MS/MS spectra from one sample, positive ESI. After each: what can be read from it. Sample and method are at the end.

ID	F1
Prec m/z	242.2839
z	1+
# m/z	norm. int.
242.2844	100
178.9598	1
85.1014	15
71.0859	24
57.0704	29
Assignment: The ion is C16H36N+. Class: Organonitrogen compounds. Retention 5.9 min.
Assigned peaks: 242.2844 precursor; 85.1014 C6H13+; 71.0859 C5H11+; 57.0704 C4H9+

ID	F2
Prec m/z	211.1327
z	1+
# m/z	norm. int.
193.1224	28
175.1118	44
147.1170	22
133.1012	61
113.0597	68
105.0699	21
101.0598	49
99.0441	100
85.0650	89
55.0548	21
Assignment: The ion is C12H19O3+. Retention 6.0 min.
Assigned peaks: 193.1224 C12H17O2+ (loss of H2O); 175.1118 C12H15O+ (loss of 2 H2O); 147.1170 C11H15+ (loss of CH2O2 + H2O); 113.0597 C6H9O2+ (loss of C6H10O); 105.0699 C8H9+; 101.0598 C5H9O2+; 99.0441 C5H7O2+; 85.0650 C5H9O+; 55.0548 C4H7+

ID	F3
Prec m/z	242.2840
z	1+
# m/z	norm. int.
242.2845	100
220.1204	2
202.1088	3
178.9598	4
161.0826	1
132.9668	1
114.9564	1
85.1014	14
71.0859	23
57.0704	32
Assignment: The ion is C16H36N+. Retention 6.1 min.
Assigned peaks: 242.2845 precursor; 85.1014 C6H13+; 71.0859 C5H11+; 57.0704 C4H9+

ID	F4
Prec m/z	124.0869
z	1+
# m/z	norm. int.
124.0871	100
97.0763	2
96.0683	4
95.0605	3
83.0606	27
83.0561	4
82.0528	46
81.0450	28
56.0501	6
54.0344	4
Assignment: The ion is C6H10N3+. Retention 6.2 min.
Assigned peaks: 124.0871 precursor; 97.0763 C5H9N2+ (loss of HCN); 95.0605 C5H7N2+ (loss of CH3N); 83.0606 C4H7N2+ (loss of C2H3N); 81.0450 C4H5N2+ (loss of C2H5N); 56.0501 C3H6N+ (loss of C3H4N2); 54.0344 C3H4N+ (loss of C3H6N2)

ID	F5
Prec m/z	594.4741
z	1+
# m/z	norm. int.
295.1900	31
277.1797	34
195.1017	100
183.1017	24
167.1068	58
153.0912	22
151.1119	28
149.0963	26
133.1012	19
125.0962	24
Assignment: C35H64NO6+; most likely C35H60O6 as [M+NH4]+. No structure assigned. Retention 6.2 min.
Assigned peaks: 295.1900 C17H27O4+; 277.1797 C17H25O3+; 195.1017 C11H15O3+; 183.1017 C10H15O3+; 167.1068 C10H15O2+; 153.0912 C9H13O2+; 151.1119 C10H15O+; 149.0963 C10H13O+

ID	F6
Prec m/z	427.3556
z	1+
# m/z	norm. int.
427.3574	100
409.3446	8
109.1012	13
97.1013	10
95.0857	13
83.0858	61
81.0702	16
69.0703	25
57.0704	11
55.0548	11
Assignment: C29H47O2+; most likely C29H46O2 as [M+H]+. No structure assigned. Class: Steroids and steroid derivatives. Retention 6.2 min.
Assigned peaks: 427.3574 precursor; 409.3446 C29H45O+ (loss of H2O); 109.1012 C8H13+; 97.1013 C7H13+; 95.0857 C7H11+; 83.0858 C6H11+; 81.0702 C6H9+; 69.0703 C5H9+; 57.0704 C4H9+; 55.0548 C4H7+
Ranked candidates for C29H46O2 [M+H]+: 10% 6-Hydroxystigmasta-4,22-dien-3-one, CCC(C=CC(C)C1CCC2C3CC(O)C4=CC(=O)CCC4(C)C3CCC12C)C(C)C; 10% 7-Oxostigmasterol, CCC(C=CC(C)C1CCC2C3C(=O)C=C4CC(O)CCC4(C)C3CCC12C)C(C)C; 7% CCC(C=CC(C)C1CCC2C3CC(=O)C4CC5OC5CC4(C)C3CCC12C)C(C)C; 4% CCC(C=CC(C)C1CCC2C3CC=C4CC(O)CC(=O)C4(C)C3CCC12C)C(C)C; 69% other

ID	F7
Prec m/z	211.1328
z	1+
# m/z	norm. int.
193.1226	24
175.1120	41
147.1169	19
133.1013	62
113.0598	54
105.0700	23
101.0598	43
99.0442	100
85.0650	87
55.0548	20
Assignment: The ion is C12H19O3+. Retention 6.3 min.
Assigned peaks: 193.1226 C12H17O2+ (loss of H2O); 175.1120 C12H15O+ (loss of 2 H2O); 147.1169 C11H15+ (loss of CH2O2 + H2O); 113.0598 C6H9O2+ (loss of C6H10O); 105.0700 C8H9+; 101.0598 C5H9O2+; 99.0442 C5H7O2+; 85.0650 C5H9O+; 55.0548 C4H7+

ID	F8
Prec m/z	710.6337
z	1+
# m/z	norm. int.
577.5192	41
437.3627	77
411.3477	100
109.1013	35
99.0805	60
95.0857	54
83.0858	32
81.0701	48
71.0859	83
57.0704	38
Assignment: C43H84NO6+; most likely C43H80O6 as [M+NH4]+. No structure assigned. Class: Glycerolipids. Retention 6.4 min.
Assigned peaks: 577.5192 C37H69O4+; 437.3627 C27H49O4+; 411.3477 C25H47O4+; 109.1013 C8H13+; 99.0805 C6H11O+; 95.0857 C7H11+; 83.0858 C6H11+; 81.0701 C6H9+; 71.0859 C5H11+; 57.0704 C4H9+

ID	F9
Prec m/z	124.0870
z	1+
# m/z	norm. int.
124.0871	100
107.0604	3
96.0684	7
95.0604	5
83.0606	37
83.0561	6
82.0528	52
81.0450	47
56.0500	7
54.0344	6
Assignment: The ion is C6H10N3+. Retention 6.4 min.
Assigned peaks: 124.0871 precursor; 107.0604 C6H7N2+ (loss of NH3); 95.0604 C5H7N2+ (loss of CH3N); 83.0606 C4H7N2+ (loss of C2H3N); 81.0450 C4H5N2+ (loss of C2H5N); 56.0500 C3H6N+ (loss of C3H4N2); 54.0344 C3H4N+ (loss of C3H6N2)

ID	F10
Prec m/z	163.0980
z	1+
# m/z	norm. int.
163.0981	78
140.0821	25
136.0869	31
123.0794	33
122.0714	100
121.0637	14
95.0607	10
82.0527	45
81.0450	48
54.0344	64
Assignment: The ion is C8H11N4+. Retention 6.4 min.
Assigned peaks: 163.0981 precursor; 136.0869 C7H10N3+ (loss of HCN); 122.0714 C6H8N3+ (loss of C2H3N); 121.0637 C6H7N3+•; 95.0607 C5H7N2+ (loss of C3H4N2); 81.0450 C4H5N2+ (loss of C4H6N2); 54.0344 C3H4N+

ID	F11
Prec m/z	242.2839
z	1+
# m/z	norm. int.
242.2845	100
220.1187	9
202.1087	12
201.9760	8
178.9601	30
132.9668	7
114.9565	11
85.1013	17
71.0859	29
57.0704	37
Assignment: The ion is C16H36N+. Class: Organonitrogen compounds. Retention 6.4 min.
Assigned peaks: 242.2845 precursor; 85.1013 C6H13+; 71.0859 C5H11+; 57.0704 C4H9+

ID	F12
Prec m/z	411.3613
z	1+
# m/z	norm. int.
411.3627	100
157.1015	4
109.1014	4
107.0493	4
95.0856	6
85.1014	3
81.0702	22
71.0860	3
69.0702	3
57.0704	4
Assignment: The ion is C29H47O+. Retention 6.5 min.
Assigned peaks: 411.3627 precursor; 157.1015 C12H13+; 109.1014 C8H13+; 107.0493 C7H7O+; 95.0856 C7H11+; 85.1014 C6H13+; 81.0702 C6H9+; 71.0860 C5H11+; 69.0702 C5H9+; 57.0704 C4H9+

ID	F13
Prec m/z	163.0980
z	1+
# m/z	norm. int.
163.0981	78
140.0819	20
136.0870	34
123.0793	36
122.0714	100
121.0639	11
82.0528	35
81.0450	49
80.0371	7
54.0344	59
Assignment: The ion is C8H11N4+. Retention 6.6 min.
Assigned peaks: 163.0981 precursor; 136.0870 C7H10N3+ (loss of HCN); 122.0714 C6H8N3+ (loss of C2H3N); 121.0639 C6H7N3+•; 81.0450 C4H5N2+ (loss of C4H6N2); 54.0344 C3H4N+

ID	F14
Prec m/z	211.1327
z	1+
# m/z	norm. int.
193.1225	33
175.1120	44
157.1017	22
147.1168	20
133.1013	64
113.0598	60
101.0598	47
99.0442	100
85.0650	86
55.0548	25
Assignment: The ion is C12H19O3+. Retention 6.6 min.
Assigned peaks: 193.1225 C12H17O2+ (loss of H2O); 175.1120 C12H15O+ (loss of 2 H2O); 157.1017 C12H13+ (loss of 3 H2O); 147.1168 C11H15+ (loss of CH2O2 + H2O); 113.0598 C6H9O2+ (loss of C6H10O); 101.0598 C5H9O2+; 99.0442 C5H7O2+; 85.0650 C5H9O+; 55.0548 C4H7+

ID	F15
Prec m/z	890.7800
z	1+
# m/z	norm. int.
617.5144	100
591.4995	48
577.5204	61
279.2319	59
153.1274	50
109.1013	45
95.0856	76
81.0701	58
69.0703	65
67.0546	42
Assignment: C55H104NO7+; most likely C55H100O7 as [M+NH4]+. No structure assigned. Retention 6.7 min.
Assigned peaks: 617.5144 C39H69O5+; 591.4995 C37H67O5+; 577.5204 C37H69O4+; 279.2319 C18H31O2+; 153.1274 C10H17O+; 109.1013 C8H13+; 95.0856 C7H11+; 81.0701 C6H9+; 69.0703 C5H9+; 67.0546 C5H7+

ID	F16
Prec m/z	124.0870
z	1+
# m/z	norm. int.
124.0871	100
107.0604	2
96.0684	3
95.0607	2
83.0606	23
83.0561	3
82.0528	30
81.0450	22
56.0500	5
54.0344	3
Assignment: The ion is C6H10N3+. Retention 6.7 min.
Assigned peaks: 124.0871 precursor; 107.0604 C6H7N2+ (loss of NH3); 95.0607 C5H7N2+ (loss of CH3N); 83.0606 C4H7N2+ (loss of C2H3N); 81.0450 C4H5N2+ (loss of C2H5N); 56.0500 C3H6N+ (loss of C3H4N2); 54.0344 C3H4N+ (loss of C3H6N2)

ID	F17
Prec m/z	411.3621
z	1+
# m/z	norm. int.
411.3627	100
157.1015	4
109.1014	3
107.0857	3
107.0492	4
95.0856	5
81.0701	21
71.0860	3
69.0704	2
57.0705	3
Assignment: The ion is C29H47O+. Class: Steroids and steroid derivatives. Retention 6.9 min.
Assigned peaks: 411.3627 precursor; 157.1015 C12H13+; 109.1014 C8H13+; 107.0857 C8H11+; 107.0492 C7H7O+; 95.0856 C7H11+; 81.0701 C6H9+; 71.0860 C5H11+; 69.0704 C5H9+; 57.0705 C4H9+

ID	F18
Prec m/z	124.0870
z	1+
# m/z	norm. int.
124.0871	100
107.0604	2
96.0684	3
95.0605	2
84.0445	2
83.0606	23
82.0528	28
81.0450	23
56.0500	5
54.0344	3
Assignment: The ion is C6H10N3+. Retention 6.9 min.
Assigned peaks: 124.0871 precursor; 107.0604 C6H7N2+ (loss of NH3); 95.0605 C5H7N2+ (loss of CH3N); 83.0606 C4H7N2+ (loss of C2H3N); 81.0450 C4H5N2+ (loss of C2H5N); 56.0500 C3H6N+ (loss of C3H4N2); 54.0344 C3H4N+ (loss of C3H6N2)

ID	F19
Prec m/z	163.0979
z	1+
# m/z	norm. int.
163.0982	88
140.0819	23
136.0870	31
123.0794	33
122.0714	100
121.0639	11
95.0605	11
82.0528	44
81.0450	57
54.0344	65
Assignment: The ion is C8H11N4+. Retention 7.0 min.
Assigned peaks: 163.0982 precursor; 136.0870 C7H10N3+ (loss of HCN); 122.0714 C6H8N3+ (loss of C2H3N); 121.0639 C6H7N3+•; 95.0605 C5H7N2+ (loss of C3H4N2); 81.0450 C4H5N2+ (loss of C4H6N2); 54.0344 C3H4N+

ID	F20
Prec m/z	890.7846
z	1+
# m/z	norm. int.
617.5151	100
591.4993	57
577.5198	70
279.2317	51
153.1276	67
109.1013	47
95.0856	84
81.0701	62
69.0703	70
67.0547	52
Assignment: C55H104NO7+; most likely C55H100O7 as [M+NH4]+. No structure assigned. Class: Glycerolipids. Retention 7.1 min.
Assigned peaks: 617.5151 C39H69O5+; 591.4993 C37H67O5+; 577.5198 C37H69O4+; 279.2317 C18H31O2+; 153.1276 C10H17O+; 109.1013 C8H13+; 95.0856 C7H11+; 81.0701 C6H9+; 69.0703 C5H9+; 67.0547 C5H7+

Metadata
Organism or sample type: Homo sapiens
Acquired on: Q Exactive
Method: C18 positive ESI, Q Exactive
Clinical group: healthy
Material: vagina
Extract: ethanol-water (9:1)
Study: Amerindians UrbanizationGradient
MassIVE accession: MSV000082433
